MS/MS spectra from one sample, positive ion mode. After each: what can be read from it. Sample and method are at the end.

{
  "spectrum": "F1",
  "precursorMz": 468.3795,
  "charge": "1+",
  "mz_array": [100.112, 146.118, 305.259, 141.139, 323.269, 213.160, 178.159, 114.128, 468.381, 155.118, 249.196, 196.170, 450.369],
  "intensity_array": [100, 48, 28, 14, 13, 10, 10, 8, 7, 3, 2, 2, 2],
  "label": ["C6H14N+", "C7H16NO2+", "C19H33N2O+", "C8H17N2+", "C19H35N2O2+", "C11H21N2O2+", "C12H20N+", "C7H16N+", "C26H50N3O4+ (precursor)", "", "", "", ""]
}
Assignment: Tentative composition C26H50N3O4+. RT 4.2 min.

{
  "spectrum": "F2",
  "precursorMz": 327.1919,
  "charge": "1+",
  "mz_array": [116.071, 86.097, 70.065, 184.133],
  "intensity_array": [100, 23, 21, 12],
  "label": ["C5H10NO2+", "C5H12N+", "C4H8N+", "C10H18NO2+"]
}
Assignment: Ion C16H27N2O5+, likely [M+H]+ of C16H26N2O5; structure open. RT 4.3 min.

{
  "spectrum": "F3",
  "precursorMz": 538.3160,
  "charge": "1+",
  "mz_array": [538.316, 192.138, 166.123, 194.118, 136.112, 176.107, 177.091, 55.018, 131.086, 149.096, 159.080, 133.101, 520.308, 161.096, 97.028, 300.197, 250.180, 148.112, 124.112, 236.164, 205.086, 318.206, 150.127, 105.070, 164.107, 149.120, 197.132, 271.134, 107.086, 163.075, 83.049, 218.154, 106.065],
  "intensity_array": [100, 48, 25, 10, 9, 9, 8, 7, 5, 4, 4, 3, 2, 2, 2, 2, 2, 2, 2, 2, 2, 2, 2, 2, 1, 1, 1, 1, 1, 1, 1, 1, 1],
  "label": ["C32H44NO6+ (precursor)", "C12H18NO+", "C10H16NO+", "C11H16NO2+", "C9H14N+", "C11H14NO+", "C11H13O2+", "C3H3O+", "C10H11+", "C10H13O+", "C11H11O+", "C10H13+", "", "C11H13O+", "C5H5O2+", "C19H26NO2+", "C15H24NO2+", "C10H14N+", "C8H14N+", "", "", "", "", "", "", "", "", "", "", "", "", "", ""]
}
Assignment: The ion is best explained as C32H44NO6+. RT 4.3 min.

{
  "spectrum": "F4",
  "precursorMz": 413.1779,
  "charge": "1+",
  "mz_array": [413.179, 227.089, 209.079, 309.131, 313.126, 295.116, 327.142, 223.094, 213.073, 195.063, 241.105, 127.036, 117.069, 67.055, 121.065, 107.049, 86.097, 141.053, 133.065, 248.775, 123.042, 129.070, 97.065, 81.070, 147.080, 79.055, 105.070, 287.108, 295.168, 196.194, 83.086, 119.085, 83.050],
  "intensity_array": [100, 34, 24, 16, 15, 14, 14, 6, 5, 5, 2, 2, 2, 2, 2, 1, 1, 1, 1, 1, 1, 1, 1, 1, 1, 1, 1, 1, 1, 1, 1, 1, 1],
  "label": ["C18H30NaO9+ (precursor)", "C9H16NaO5+", "C9H14NaO4+", "C14H22NaO6+", "C13H22NaO7+", "C13H20NaO6+", "C14H24NaO7+ (loss of C4H6O2)", "C10H16NaO4+", "C8H14NaO5+", "C8H12NaO4+", "C10H18NaO5+", "C4H8NaO3+", "C9H9+", "C5H7+", "C8H9O+", "C7H7O+", "", "C5H10NaO3+", "C9H9O+", "", "", "", "", "", "", "", "", "", "", "", "", "", ""]
}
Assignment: Ion C18H30NaO9+, likely [M+Na]+ of C18H30O9; structure open. RT 4.4 min.

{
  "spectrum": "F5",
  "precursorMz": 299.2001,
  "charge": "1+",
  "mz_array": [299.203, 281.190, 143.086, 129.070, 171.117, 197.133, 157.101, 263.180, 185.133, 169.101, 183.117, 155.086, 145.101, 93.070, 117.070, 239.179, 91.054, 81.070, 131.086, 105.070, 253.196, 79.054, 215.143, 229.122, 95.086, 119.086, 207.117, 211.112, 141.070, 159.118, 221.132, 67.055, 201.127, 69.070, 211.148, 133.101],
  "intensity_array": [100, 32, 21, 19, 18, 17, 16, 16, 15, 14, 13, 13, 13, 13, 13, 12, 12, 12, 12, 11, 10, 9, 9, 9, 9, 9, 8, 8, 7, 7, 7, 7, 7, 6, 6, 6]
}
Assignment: Unknown. RT 4.5 min.

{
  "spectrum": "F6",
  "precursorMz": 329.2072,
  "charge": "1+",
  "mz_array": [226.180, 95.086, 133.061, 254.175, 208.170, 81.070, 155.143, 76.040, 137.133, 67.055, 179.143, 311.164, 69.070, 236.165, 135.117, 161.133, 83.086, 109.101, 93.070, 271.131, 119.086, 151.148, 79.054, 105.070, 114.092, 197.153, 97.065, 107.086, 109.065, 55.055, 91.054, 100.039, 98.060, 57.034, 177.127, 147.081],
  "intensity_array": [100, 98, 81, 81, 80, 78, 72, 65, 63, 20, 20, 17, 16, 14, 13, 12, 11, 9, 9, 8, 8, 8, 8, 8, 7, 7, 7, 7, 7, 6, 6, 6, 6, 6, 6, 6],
  "label": ["C13H24NO2+", "C7H11+", "C4H9N2O3+", "C14H24NO3+ (loss of C2H5NO2)", "C13H22NO+", "C6H9+", "C10H19O+", "C2H6NO2+", "C10H17+", "C5H7+", "C12H19O+", "", "C5H9+", "C14H22NO2+ (loss of C2H7NO3)", "C10H15+", "C12H17+", "C6H11+", "C8H13+", "C7H9+", "", "C9H11+", "C11H19+", "C6H7+", "C8H9+", "C6H12NO+", "C12H21O2+", "C6H9O+", "C8H11+", "C7H9O+", "C4H7+", "C7H7+", "C4H6NO2+", "C5H8NO+", "C3H5O+", "C12H17O+", "C10H11O+"]
}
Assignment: Best formula C16H28N2O5 as [M+H]+; not identified further. RT 4.5 min.

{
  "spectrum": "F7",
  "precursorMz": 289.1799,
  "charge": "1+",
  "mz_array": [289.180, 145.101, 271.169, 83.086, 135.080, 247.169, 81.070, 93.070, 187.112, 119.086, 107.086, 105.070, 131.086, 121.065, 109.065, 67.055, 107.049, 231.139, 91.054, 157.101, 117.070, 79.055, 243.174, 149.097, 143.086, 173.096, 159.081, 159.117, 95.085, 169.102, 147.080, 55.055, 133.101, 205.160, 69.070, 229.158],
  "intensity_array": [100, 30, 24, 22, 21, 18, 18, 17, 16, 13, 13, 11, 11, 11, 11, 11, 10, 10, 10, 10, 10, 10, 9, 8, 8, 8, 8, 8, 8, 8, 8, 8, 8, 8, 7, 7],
  "label": ["C18H25O3+ (precursor)", "C11H13+", "C18H23O2+ (loss of H2O)", "C6H11+", "C9H11O+", "", "C6H9+", "C7H9+", "C13H15O+", "C9H11+", "C8H11+", "C8H9+", "C10H11+", "C8H9O+", "C7H9O+", "C5H7+", "C7H7O+", "", "C7H7+", "C12H13+", "C9H9+", "C6H7+", "C17H23O+ (loss of CH2O2)", "", "C11H11+", "C12H13O+", "C11H11O+", "C12H15+", "C7H11+", "C13H13+", "C10H11O+", "C4H7+", "C10H13+", "", "C5H9+", ""]
}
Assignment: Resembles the [M+H-H2O]+ spectrum of Prostaglandin A1 (CCCCCC(O)C=CC1C=CC(=O)C1CCCCCCC(=O)O, m/z 319.2268); the precursor differs by -C2H6. That gives C18H25O3+. The formula is firmer than the structure. RT 4.5 min.

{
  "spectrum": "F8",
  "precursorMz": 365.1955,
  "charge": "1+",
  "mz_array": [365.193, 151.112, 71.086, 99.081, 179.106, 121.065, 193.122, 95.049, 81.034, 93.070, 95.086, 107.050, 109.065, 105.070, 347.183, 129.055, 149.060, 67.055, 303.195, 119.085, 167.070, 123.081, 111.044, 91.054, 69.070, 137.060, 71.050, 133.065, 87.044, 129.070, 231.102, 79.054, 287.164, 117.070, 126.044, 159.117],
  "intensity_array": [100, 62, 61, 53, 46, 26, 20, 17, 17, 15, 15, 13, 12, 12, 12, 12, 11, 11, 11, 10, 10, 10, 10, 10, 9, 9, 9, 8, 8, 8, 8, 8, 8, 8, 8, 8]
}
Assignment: Unknown. RT 4.5 min.

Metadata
Source given for the study: environmental samples
Instrument: Q Exactive
Preparation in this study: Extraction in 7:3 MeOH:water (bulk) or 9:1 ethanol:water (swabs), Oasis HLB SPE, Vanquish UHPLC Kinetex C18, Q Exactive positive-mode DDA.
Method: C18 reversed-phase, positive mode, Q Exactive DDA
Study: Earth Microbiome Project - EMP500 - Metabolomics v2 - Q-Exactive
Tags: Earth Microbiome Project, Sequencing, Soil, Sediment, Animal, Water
